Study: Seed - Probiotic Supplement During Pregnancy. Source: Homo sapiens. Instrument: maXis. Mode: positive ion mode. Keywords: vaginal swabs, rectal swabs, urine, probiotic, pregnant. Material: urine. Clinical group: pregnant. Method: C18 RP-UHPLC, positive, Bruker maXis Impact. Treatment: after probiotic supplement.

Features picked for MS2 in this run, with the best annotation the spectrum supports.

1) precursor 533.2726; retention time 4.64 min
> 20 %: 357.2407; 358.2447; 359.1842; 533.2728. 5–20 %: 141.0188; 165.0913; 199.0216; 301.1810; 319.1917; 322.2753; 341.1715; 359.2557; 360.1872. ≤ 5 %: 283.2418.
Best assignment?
Ion C27H42NaO9+, likely [M+Na]+ of C27H42O9; structure open. Likely class: Steroids and steroid derivatives.
Candidates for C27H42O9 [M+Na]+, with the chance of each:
18% 17alpha-hydroxypregnanolone glucuronide, CC(=O)C1(O)CCC2C3CCC4CC(OC5OC(C(=O)O)C(O)C(O)C5O)CCC4(C)C3CCC21C
6% CC12CCC(O)CC1CCC1C2CCC2(C)C(C(=O)COC3OC(C(=O)O)C(O)C(O)C3O)CCC12
4% CC12CCC(OC3OC(C(=O)O)C(O)C(O)C3O)CC1CCC1C2CCC2(C)C(C(=O)CO)CCC12
72% something else
Peak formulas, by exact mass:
141.0188 C6H5O4+
165.0913 C10H13O2+
199.0216 C6H8NaO6+
283.2418 C21H31+
301.1810 C19H25O3+
319.1917 C19H27O4+
357.2407 C21H34NaO3+
359.1842 C19H28NaO5+
359.2557 C21H36NaO3+
533.2728 precursor

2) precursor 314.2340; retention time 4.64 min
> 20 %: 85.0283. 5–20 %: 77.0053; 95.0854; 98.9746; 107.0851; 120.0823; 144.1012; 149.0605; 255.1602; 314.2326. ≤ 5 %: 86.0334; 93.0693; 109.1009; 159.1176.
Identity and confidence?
acylcarnitine; CAR 10:1; C17H31NO4; [M+H]+.
Peak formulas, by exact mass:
85.0283 C4H5O2+
93.0693 C7H9+
95.0854 C7H11+
107.0851 C8H11+
109.1009 C8H13+
149.0605 C9H9O2+
159.1176 C12H15+
255.1602 C14H23O4+ (loss of C3H9N)
314.2326 precursor

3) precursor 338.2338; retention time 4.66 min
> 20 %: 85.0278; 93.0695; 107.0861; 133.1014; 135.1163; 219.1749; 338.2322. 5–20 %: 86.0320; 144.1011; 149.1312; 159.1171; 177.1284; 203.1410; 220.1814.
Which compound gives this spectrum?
The ion is C19H32NO4+.
Peak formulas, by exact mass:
85.0278 C4H5O2+
93.0695 C7H9+
107.0861 C8H11+
133.1014 C10H13+
135.1163 C10H15+
159.1171 C12H15+
177.1284 C12H17O+
219.1749 C15H23O+
338.2322 precursor

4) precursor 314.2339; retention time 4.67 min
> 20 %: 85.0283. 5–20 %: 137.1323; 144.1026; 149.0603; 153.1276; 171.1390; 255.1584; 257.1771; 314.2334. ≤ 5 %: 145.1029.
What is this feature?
Level 3: CAR 10:1 | C17H31NO4 | [M+H]+.
Peak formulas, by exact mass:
85.0283 C4H5O2+
137.1323 C10H17+
144.1026 C7H14NO2+
149.0603 C9H9O2+
153.1276 C10H17O+
171.1390 C10H19O2+
314.2334 precursor

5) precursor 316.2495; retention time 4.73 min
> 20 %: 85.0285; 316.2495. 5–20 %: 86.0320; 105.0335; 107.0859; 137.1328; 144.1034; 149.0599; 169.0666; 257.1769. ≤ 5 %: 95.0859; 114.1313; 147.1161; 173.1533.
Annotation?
Fragments are those of a acylcarnitine. Mass fits CAR 10:0, C17H33NO4, as [M+H]+. Branching and the place of the chain on the backbone are not determined.
Peak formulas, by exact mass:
85.0285 C4H5O2+
95.0859 C7H11+
105.0335 C7H5O+
107.0859 C8H11+
137.1328 C10H17+
149.0599 C9H9O2+
173.1533 C10H21O2+
316.2495 precursor

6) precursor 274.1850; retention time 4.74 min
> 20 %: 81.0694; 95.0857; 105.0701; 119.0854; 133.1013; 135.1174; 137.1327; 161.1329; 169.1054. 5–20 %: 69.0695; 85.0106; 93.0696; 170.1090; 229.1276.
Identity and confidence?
Tentative composition C14H28NO2S+.
Peak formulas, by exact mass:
69.0695 C5H9+
81.0694 C6H9+
85.0106 C4H5S+
93.0696 C7H9+
95.0857 C7H11+
105.0701 C8H9+
119.0854 C9H11+
133.1013 C10H13+
135.1174 C10H15+
137.1327 C10H17+
161.1329 C12H17+
169.1054 C10H17S+

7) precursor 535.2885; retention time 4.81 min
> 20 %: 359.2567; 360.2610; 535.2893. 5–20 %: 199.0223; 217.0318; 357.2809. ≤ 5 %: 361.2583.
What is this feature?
Ion C27H44NaO9+, likely [M+Na]+ of C27H44O9; structure open. Likely class: Steroids and steroid derivatives.
Candidates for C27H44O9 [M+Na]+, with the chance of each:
9% Pregnanetriol 3a-O-b-glucuronide, CC(O)C1(O)CCC2C3CCC4CC(OC5OC(C(=O)O)C(O)C(O)C5O)CCC4(C)C3CCC21C
4% CC(O)C1CCC2C3CC(O)C4CC(OC5OC(C(=O)O)C(O)C(O)C5O)CCC4(C)C3CCC12C
87% something else
Peak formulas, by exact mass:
199.0223 C6H8NaO6+
217.0318 C6H10NaO7+
357.2809 C24H37O2+
359.2567 C21H36NaO3+
535.2893 precursor

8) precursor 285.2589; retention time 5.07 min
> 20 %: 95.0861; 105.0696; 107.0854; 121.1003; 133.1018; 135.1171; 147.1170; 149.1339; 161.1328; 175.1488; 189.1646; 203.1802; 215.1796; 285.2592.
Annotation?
The ion is C21H33+. Possibly formed in the source.
Peak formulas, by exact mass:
95.0861 C7H11+
105.0696 C8H9+
107.0854 C8H11+
133.1018 C10H13+
135.1171 C10H15+
147.1170 C11H15+
161.1328 C12H17+
175.1488 C13H19+
189.1646 C14H21+ (loss of C7H12)
203.1802 C15H23+ (loss of C6H10)
215.1796 C16H23+ (loss of C5H10)
285.2592 precursor

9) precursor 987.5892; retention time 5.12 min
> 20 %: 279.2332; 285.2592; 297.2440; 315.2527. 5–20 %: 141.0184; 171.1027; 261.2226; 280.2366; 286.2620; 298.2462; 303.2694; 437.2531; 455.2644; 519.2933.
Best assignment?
No annotation.

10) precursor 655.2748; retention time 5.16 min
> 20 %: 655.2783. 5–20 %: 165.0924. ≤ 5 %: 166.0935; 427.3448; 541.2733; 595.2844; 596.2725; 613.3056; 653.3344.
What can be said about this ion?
Unassigned.

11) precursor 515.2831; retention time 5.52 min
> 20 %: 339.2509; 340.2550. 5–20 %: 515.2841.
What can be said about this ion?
Not annotated.

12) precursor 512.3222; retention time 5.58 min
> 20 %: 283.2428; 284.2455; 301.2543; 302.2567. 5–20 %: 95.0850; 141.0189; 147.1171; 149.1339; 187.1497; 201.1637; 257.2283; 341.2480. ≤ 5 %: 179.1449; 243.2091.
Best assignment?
Ion C27H46NO8+, likely [M+NH4]+ of C27H42O8; structure open. Likely class: Steroids and steroid derivatives.
Candidates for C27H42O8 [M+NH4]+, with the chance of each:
19% CC(=O)C1CCC2C3CCC4CC(OC5OC(C(=O)O)C(O)C(O)C5O)CCC4(C)C3CCC12C (in silico)
81% something else
Peak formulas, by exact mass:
95.0850 C7H11+
141.0189 C6H5O4+
147.1171 C11H15+
201.1637 C15H21+
283.2428 C21H31+
301.2543 C21H33O+

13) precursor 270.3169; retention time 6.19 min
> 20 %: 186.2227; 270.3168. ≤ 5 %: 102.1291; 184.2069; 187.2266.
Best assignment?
The ion is C18H40N+. Likely class: Organonitrogen compounds.
Peak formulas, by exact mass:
184.2069 C12H26N+ (loss of C6H14)
186.2227 C12H28N+ (loss of C6H12)
270.3168 precursor

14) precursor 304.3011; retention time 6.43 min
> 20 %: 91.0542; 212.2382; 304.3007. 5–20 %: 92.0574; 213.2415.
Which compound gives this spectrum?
Benzododecinium, CCCCCCCCCCCC[N+](C)(C)Cc1ccccc1 or a close isomer (C21H38N, [M]+). Likely class: Benzene and substituted derivatives.
Candidates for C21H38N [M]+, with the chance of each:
93% Benzododecinium, CCCCCCCCCCCC[N+](C)(C)Cc1ccccc1
7% something else
Peak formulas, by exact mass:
91.0542 C7H7+
212.2382 C14H30N+ (loss of C7H8)
304.3007 precursor
